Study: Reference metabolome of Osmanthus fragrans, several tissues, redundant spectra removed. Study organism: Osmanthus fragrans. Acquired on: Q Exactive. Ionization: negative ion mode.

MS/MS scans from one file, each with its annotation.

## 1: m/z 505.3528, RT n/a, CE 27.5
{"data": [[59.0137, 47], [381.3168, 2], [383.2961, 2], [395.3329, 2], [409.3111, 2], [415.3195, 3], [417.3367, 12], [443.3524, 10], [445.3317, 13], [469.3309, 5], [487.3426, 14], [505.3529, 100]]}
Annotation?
The ion is C30H49O6-.
Peak assignments: 505.3529: C30H49O6- precursor | 487.3426: C30H47O5- (loss of H2O) | 409.3111: C28H41O2- (loss of C2H8O4) | 395.3329: C28H43O- | 383.2961: C26H39O2- | 381.3168: C27H41O- | 59.0137: C2H3O2-

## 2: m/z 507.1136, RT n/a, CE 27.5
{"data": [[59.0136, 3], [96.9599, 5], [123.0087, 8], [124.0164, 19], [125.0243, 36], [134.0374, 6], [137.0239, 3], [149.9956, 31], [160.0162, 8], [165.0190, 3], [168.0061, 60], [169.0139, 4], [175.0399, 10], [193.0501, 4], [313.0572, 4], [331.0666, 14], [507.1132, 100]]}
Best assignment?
Likely formula C23H24O13 ([M-H]-, ion C23H23O13-).
Peak assignments: 507.1132: C23H23O13- precursor | 313.0572: C13H13O9- | 193.0501: C10H9O4- | 175.0399: C10H7O3- | 169.0139: C7H5O5- | 168.0061: C7H4O5-• | 165.0190: C8H5O4- | 137.0239: C7H5O3- | 125.0243: C6H5O3- | 124.0164: C6H4O3-• | 59.0136: C2H3O2-

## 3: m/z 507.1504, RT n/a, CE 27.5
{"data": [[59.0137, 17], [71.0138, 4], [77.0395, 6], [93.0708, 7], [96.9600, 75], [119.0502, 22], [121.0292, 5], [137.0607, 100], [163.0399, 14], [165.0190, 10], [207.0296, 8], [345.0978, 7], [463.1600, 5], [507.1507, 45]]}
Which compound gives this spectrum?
Likely formula C24H28O12 ([M-H]-, ion C24H27O12-).
Peak assignments: 507.1507: C24H27O12- precursor | 345.0978: C18H17O7- | 207.0296: C10H7O5- | 165.0190: C8H5O4- | 163.0399: C9H7O3- | 137.0607: C8H9O2- | 121.0292: C7H5O2- | 119.0502: C8H7O- | 93.0708: C7H9- | 77.0395: C6H5- | 71.0138: C3H3O2- | 59.0137: C2H3O2-

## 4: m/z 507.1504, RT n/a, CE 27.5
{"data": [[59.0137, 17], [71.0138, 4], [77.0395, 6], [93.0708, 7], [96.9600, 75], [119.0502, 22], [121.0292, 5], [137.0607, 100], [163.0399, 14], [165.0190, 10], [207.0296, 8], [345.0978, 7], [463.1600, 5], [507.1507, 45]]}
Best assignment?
Likely formula C24H28O12 ([M-H]-, ion C24H27O12-).
Peak assignments: 507.1507: C24H27O12- precursor | 345.0978: C18H17O7- | 207.0296: C10H7O5- | 165.0190: C8H5O4- | 163.0399: C9H7O3- | 137.0607: C8H9O2- | 121.0292: C7H5O2- | 119.0502: C8H7O- | 93.0708: C7H9- | 77.0395: C6H5- | 71.0138: C3H3O2- | 59.0137: C2H3O2-

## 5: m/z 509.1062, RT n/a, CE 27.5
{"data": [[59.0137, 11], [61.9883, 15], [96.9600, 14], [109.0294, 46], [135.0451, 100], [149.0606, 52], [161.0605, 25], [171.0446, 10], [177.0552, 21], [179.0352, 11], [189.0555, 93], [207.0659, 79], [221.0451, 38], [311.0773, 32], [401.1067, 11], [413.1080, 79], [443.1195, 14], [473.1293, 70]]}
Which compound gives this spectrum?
The ion is C20H26ClO13-.
Peak assignments: 443.1195: C19H23O12- (loss of CH3ClO) | 311.0773: C14H15O8- | 221.0451: C11H9O5- | 207.0659: C11H11O4- | 189.0555: C11H9O3- | 179.0352: C9H7O4- | 177.0552: C10H9O3- | 171.0446: C11H7O2- | 161.0605: C10H9O2- | 149.0606: C9H9O2- | 135.0451: C8H7O2- | 109.0294: C6H5O2- | 59.0137: C2H3O2-

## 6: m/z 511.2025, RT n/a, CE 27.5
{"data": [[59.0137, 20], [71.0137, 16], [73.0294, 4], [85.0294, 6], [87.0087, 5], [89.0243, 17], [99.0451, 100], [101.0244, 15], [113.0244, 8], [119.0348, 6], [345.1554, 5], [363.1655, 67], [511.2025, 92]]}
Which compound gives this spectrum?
The ion is C21H35O14-.
Peak assignments: 511.2025: C21H35O14- precursor | 345.1554: C16H25O8- | 119.0348: C4H7O4- | 113.0244: C5H5O3- | 101.0244: C4H5O3- | 99.0451: C5H7O2- | 89.0243: C3H5O3- | 87.0087: C3H3O3- | 85.0294: C4H5O2- | 73.0294: C3H5O2- | 71.0137: C3H3O2- | 59.0137: C2H3O2-

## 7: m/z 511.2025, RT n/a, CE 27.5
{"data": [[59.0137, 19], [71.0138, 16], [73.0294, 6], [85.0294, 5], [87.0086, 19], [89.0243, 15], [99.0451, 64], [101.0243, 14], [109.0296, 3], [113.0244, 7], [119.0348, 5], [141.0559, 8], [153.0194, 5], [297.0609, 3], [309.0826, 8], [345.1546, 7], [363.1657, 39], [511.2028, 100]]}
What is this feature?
The ion is C21H35O14-.
Peak assignments: 511.2028: C21H35O14- precursor | 309.0826: C11H17O10- | 153.0194: C7H5O4- | 141.0559: C7H9O3- | 119.0348: C4H7O4- | 113.0244: C5H5O3- | 109.0296: C6H5O2- | 101.0243: C4H5O3- | 99.0451: C5H7O2- | 89.0243: C3H5O3- | 87.0086: C3H3O3- | 85.0294: C4H5O2- | 73.0294: C3H5O2- | 71.0138: C3H3O2- | 59.0137: C2H3O2-

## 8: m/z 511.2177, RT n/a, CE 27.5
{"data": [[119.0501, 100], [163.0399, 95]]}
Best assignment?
Likely formula C25H36O11 ([M-H]-, ion C25H35O11-).
Peak assignments: 163.0399: C9H7O3- | 119.0501: C8H7O-

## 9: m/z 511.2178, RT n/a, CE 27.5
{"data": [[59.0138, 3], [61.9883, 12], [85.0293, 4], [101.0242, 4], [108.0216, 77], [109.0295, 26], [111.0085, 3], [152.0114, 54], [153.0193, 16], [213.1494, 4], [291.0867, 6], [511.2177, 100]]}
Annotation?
The ion is C25H35O11-.
Peak assignments: 511.2177: C25H35O11- precursor | 213.1494: C12H21O3- | 153.0193: C7H5O4- | 152.0114: C7H4O4-• | 111.0085: C5H3O3- | 109.0295: C6H5O2- | 108.0216: C6H4O2-• | 101.0242: C4H5O3- | 85.0293: C4H5O2- | 59.0138: C2H3O2-

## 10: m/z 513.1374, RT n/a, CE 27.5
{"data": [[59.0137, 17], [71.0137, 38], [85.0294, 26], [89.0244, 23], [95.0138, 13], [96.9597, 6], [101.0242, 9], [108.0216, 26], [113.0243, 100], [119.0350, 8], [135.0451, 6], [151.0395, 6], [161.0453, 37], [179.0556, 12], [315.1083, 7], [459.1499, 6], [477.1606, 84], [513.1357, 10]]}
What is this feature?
Likely formula C20H30O13 ([M+Cl]-, ion C20H30ClO13-).
Structure candidates for C20H30O13 [M+Cl]-, most likely first: Scroside D, OCC1OC(OC2C(O)C(CO)OC(OCCc3ccc(O)c(O)c3)C2O)C(O)C(O)C1O (0.21) | something else (0.79)
Peak assignments: 513.1357: C20H30ClO13- precursor | 315.1083: C14H19O8- | 179.0556: C6H11O6- | 161.0453: C6H9O5- | 151.0395: C8H7O3- | 135.0451: C8H7O2- | 119.0350: C4H7O4- | 113.0243: C5H5O3- | 108.0216: C6H4O2-• | 101.0242: C4H5O3- | 95.0138: C5H3O2- | 89.0244: C3H5O3- | 85.0294: C4H5O2- | 71.0137: C3H3O2- | 59.0137: C2H3O2-

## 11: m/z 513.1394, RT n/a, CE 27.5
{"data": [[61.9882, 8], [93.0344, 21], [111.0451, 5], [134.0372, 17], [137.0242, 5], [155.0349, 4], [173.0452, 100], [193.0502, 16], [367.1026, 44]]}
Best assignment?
Likely formula C26H26O11 ([M-H]-, ion C26H25O11-). Likely class: Organooxygen compounds.
Peak assignments: 193.0502: C10H9O4- | 173.0452: C7H9O5- | 155.0349: C7H7O4- | 137.0242: C7H5O3- | 134.0372: C8H6O2-• | 111.0451: C6H7O2- | 93.0344: C6H5O-

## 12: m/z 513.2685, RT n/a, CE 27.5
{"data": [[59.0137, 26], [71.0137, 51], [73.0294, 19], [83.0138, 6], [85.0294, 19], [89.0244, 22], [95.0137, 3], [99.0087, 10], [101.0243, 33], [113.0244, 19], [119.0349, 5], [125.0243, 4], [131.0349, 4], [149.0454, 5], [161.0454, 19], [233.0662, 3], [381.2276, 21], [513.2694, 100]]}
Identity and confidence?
Likely formula C26H42O10 ([M-H]-, ion C26H41O10-). Likely class: Prenol lipids.
Peak assignments: 513.2694: C26H41O10- precursor | 161.0454: C6H9O5- | 149.0454: C5H9O5- | 131.0349: C5H7O4- | 125.0243: C6H5O3- | 119.0349: C4H7O4- | 113.0244: C5H5O3- | 101.0243: C4H5O3- | 99.0087: C4H3O3- | 95.0137: C5H3O2- | 89.0244: C3H5O3- | 85.0294: C4H5O2- | 83.0138: C4H3O2- | 73.0294: C3H5O2- | 71.0137: C3H3O2- | 59.0137: C2H3O2-

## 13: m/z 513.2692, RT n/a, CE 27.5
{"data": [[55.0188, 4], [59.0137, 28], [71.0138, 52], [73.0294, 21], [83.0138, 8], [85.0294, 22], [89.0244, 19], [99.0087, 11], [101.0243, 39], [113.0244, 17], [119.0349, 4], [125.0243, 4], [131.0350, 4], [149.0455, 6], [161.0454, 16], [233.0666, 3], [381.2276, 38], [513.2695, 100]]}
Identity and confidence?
Likely formula C26H42O10 ([M-H]-, ion C26H41O10-).
Peak assignments: 513.2695: C26H41O10- precursor | 233.0666: C9H13O7- | 161.0454: C6H9O5- | 149.0455: C5H9O5- | 131.0350: C5H7O4- | 125.0243: C6H5O3- | 119.0349: C4H7O4- | 113.0244: C5H5O3- | 101.0243: C4H5O3- | 99.0087: C4H3O3- | 89.0244: C3H5O3- | 85.0294: C4H5O2- | 83.0138: C4H3O2- | 73.0294: C3H5O2- | 71.0138: C3H3O2- | 59.0137: C2H3O2- | 55.0188: C3H3O-

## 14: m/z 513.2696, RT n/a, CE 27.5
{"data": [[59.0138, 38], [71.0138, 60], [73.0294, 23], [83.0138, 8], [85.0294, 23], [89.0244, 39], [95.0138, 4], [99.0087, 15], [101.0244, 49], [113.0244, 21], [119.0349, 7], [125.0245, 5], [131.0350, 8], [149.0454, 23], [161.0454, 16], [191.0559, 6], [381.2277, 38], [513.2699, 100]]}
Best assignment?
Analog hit: a known compound | CC1(C)C2CC=C(COC3OC(COC4OCC(O)(CO)C4O)C(O)C(O)C3O)C1C2 | [M-H]- | delta +68.0626 | +C5H8. Likely C26H42O10, observed as [M-H]-.
Peak assignments: 513.2699: C26H41O10- precursor | 191.0559: C7H11O6- | 161.0454: C6H9O5- | 149.0454: C5H9O5- | 131.0350: C5H7O4- | 125.0245: C6H5O3- | 119.0349: C4H7O4- | 113.0244: C5H5O3- | 101.0244: C4H5O3- | 99.0087: C4H3O3- | 95.0138: C5H3O2- | 89.0244: C3H5O3- | 85.0294: C4H5O2- | 83.0138: C4H3O2- | 73.0294: C3H5O2- | 71.0138: C3H3O2- | 59.0138: C2H3O2-

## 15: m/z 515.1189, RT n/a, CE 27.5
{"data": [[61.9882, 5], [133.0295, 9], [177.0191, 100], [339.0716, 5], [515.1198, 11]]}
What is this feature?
Likely formula C25H24O12 ([M-H]-, ion C25H23O12-). Likely class: Coumarins and derivatives.
Peak assignments: 515.1198: C25H23O12- precursor | 177.0191: C9H5O4- | 133.0295: C8H5O2-

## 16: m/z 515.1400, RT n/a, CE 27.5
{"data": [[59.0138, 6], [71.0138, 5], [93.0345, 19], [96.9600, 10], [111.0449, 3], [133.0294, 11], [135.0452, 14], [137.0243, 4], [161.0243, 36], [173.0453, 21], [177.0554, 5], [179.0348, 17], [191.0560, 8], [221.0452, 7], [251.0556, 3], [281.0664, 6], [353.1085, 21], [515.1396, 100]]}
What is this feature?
Likely formula C22H28O14 ([M-H]-, ion C22H27O14-). Likely class: Organooxygen compounds.
Peak assignments: 515.1396: C22H27O14- precursor | 281.0664: C13H13O7- | 221.0452: C11H9O5- | 191.0560: C7H11O6- | 179.0348: C9H7O4- | 177.0554: C10H9O3- | 173.0453: C7H9O5- | 161.0243: C9H5O3- | 137.0243: C7H5O3- | 135.0452: C8H7O2- | 133.0294: C8H5O2- | 111.0449: C6H7O2- | 93.0345: C6H5O- | 71.0138: C3H3O2- | 59.0138: C2H3O2-

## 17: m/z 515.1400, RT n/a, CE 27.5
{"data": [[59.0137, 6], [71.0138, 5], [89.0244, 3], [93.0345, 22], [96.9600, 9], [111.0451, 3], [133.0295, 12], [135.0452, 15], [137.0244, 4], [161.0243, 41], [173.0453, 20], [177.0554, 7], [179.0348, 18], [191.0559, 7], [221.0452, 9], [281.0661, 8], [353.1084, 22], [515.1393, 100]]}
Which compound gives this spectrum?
Likely formula C22H28O14 ([M-H]-, ion C22H27O14-). Likely class: Organooxygen compounds.
Peak assignments: 515.1393: C22H27O14- precursor | 221.0452: C11H9O5- | 191.0559: C7H11O6- | 179.0348: C9H7O4- | 177.0554: C10H9O3- | 173.0453: C7H9O5- | 161.0243: C9H5O3- | 137.0244: C7H5O3- | 135.0452: C8H7O2- | 133.0295: C8H5O2- | 111.0451: C6H7O2- | 93.0345: C6H5O- | 89.0244: C3H5O3- | 71.0138: C3H3O2- | 59.0137: C2H3O2-

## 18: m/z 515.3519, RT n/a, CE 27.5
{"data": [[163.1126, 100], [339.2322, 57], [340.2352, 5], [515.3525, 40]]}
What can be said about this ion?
Likely formula C35H48O3 ([M-H]-, ion C35H47O3-). Likely class: Benzene and substituted derivatives.
Peak assignments: 515.3525: C35H47O3- precursor | 163.1126: C11H15O-

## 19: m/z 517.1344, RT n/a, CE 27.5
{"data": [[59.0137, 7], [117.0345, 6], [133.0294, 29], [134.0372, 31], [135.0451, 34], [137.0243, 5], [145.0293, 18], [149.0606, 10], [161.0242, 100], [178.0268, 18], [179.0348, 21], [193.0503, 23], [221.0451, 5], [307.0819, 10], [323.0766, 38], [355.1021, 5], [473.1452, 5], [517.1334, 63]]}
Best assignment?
The ion is C25H25O12-.
Peak assignments: 517.1334: C25H25O12- precursor | 473.1452: C24H25O10- (loss of CO2) | 193.0503: C10H9O4- | 179.0348: C9H7O4- | 178.0268: C9H6O4-• | 161.0242: C9H5O3- | 149.0606: C9H9O2- | 145.0293: C9H5O2- | 137.0243: C7H5O3- | 135.0451: C8H7O2- | 134.0372: C8H6O2-• | 133.0294: C8H5O2- | 117.0345: C8H5O- | 59.0137: C2H3O2-

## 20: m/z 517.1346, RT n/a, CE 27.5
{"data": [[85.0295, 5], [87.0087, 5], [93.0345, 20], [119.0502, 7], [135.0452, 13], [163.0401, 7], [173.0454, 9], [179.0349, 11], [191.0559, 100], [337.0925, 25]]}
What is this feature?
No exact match. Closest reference: Cynarin, O=C(C=Cc1ccc(O)c(O)c1)OC1CC(OC(=O)C=Cc2ccc(O)c(O)c2)(C(=O)O)CC(O)C1O ([M-H]- 515.1195), shifted by +2.0157 (+H2). That gives C25H26O12 ([M-H]-). Treat the relationship as a lead only.
Peak assignments: 191.0559: C7H11O6- | 179.0349: C9H7O4- | 173.0454: C7H9O5- | 163.0401: C9H7O3- | 135.0452: C8H7O2- | 119.0502: C8H7O- | 93.0345: C6H5O- | 87.0087: C3H3O3- | 85.0295: C4H5O2-

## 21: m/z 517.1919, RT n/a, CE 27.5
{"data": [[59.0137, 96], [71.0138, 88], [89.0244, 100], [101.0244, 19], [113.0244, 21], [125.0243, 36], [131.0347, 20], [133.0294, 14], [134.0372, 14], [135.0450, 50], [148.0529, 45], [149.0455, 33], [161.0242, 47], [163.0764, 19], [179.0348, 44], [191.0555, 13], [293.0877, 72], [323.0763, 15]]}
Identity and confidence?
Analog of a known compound (CC(C)=CCc1cc(OC2OC(COC3OCC(O)(CO)C3O)C(O)C(O)C2O)ccc1O); mass difference +46.0055, +CH2O2. Ion C23H33O13-, neutral C23H34O13. Treat the relationship as a lead only.
Peak assignments: 293.0877: C11H17O9- | 149.0455: C5H9O5- | 148.0529: C9H8O2-• | 134.0372: C8H6O2-• | 131.0347: C5H7O4- | 125.0243: C6H5O3- | 113.0244: C5H5O3- | 101.0244: C4H5O3- | 89.0244: C3H5O3- | 71.0138: C3H3O2- | 59.0137: C2H3O2-

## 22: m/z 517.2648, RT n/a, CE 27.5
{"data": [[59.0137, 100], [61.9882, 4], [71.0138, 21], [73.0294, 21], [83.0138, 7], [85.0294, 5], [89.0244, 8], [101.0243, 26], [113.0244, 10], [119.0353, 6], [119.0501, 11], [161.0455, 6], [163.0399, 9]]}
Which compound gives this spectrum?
The ion is C25H41O11-.
Peak assignments: 163.0399: C9H7O3- | 161.0455: C6H9O5- | 119.0501: C8H7O- | 119.0353: C4H7O4- | 113.0244: C5H5O3- | 101.0243: C4H5O3- | 89.0244: C3H5O3- | 85.0294: C4H5O2- | 83.0138: C4H3O2- | 73.0294: C3H5O2- | 71.0138: C3H3O2- | 59.0137: C2H3O2-

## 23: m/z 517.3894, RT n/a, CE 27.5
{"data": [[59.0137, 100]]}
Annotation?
The ion is C32H53O5-.
Peak assignments: 59.0137: C2H3O2-

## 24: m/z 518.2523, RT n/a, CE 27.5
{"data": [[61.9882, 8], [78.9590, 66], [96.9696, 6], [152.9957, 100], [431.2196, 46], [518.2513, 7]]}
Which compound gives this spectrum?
Lipid LPS 18:3 (C24H42NO9P, [M-H]-); chains and positions are not fixed.
Peak assignments: 518.2513: C24H41NO9P- precursor | 152.9957: C3H6O5P- | 96.9696: H2O4P- | 78.9590: O3P-

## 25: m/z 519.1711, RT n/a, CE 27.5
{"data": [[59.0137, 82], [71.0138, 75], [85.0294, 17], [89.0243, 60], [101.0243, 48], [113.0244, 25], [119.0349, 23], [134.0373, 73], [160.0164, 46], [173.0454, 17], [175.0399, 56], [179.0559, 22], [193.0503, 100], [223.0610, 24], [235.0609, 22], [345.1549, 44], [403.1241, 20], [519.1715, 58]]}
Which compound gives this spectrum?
Likely formula C22H32O14 ([M-H]-, ion C22H31O14-). Likely class: Fatty Acyls.
Structure candidates for C22H32O14 [M-H]-, most likely first: COc1cc(C=CC(=O)OCC2OC(OCC(O)C(O)C(O)C(O)CO)C(O)C(O)C2O)ccc1O (in silico) (0.11) | something else (0.89)
Peak assignments: 519.1715: C22H31O14- precursor | 235.0609: C12H11O5- | 223.0610: C11H11O5- | 193.0503: C10H9O4- | 179.0559: C6H11O6- | 175.0399: C10H7O3- | 173.0454: C7H9O5- | 134.0373: C8H6O2-• | 119.0349: C4H7O4- | 113.0244: C5H5O3- | 101.0243: C4H5O3- | 89.0243: C3H5O3- | 85.0294: C4H5O2- | 71.0138: C3H3O2- | 59.0137: C2H3O2-

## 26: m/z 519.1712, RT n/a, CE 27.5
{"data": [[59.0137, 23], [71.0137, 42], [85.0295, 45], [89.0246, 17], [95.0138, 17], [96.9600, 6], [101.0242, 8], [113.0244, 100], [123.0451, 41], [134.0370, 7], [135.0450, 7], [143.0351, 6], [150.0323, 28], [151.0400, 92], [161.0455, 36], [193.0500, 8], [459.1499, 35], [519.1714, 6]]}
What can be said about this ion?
The ion is C22H31O14-.
Peak assignments: 519.1714: C22H31O14- precursor | 161.0455: C6H9O5- | 151.0400: C8H7O3- | 150.0323: C8H6O3-• | 143.0351: C6H7O4- | 135.0450: C8H7O2- | 123.0451: C7H7O2- | 113.0244: C5H5O3- | 101.0242: C4H5O3- | 95.0138: C5H3O2- | 89.0246: C3H5O3- | 85.0295: C4H5O2- | 71.0137: C3H3O2- | 59.0137: C2H3O2-

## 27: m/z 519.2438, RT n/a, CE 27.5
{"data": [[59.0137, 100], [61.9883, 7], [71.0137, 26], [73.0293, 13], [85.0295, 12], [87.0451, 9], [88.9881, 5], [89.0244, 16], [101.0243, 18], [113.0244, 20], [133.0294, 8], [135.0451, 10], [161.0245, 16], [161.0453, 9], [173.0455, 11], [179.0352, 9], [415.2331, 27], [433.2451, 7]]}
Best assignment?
The ion is C24H39O12-.
Peak assignments: 433.2451: C21H37O9- (loss of C3H2O3) | 179.0352: C9H7O4- | 173.0455: C7H9O5- | 161.0453: C6H9O5- | 161.0245: C9H5O3- | 135.0451: C8H7O2- | 133.0294: C8H5O2- | 113.0244: C5H5O3- | 101.0243: C4H5O3- | 89.0244: C3H5O3- | 88.9881: C2HO4- | 87.0451: C4H7O2- | 85.0295: C4H5O2- | 73.0293: C3H5O2- | 71.0137: C3H3O2- | 59.0137: C2H3O2-

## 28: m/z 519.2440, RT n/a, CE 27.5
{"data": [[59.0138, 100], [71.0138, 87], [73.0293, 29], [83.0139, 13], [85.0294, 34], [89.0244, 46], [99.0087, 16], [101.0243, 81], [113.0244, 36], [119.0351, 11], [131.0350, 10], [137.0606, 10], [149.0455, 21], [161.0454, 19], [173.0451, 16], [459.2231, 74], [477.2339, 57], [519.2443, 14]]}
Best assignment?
The ion is C24H39O12-.
Peak assignments: 519.2443: C24H39O12- precursor | 477.2339: C22H37O11- (loss of C2H2O) | 459.2231: C22H35O10- (loss of C2H4O2) | 173.0451: C7H9O5- | 161.0454: C6H9O5- | 149.0455: C5H9O5- | 137.0606: C8H9O2- | 131.0350: C5H7O4- | 119.0351: C4H7O4- | 113.0244: C5H5O3- | 101.0243: C4H5O3- | 99.0087: C4H3O3- | 89.0244: C3H5O3- | 85.0294: C4H5O2- | 83.0139: C4H3O2- | 73.0293: C3H5O2- | 71.0138: C3H3O2- | 59.0138: C2H3O2-

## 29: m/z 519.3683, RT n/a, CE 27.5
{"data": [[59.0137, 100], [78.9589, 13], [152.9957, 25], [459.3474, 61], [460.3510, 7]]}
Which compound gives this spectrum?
The ion is C31H51O6-.
Peak assignments: 59.0137: C2H3O2-
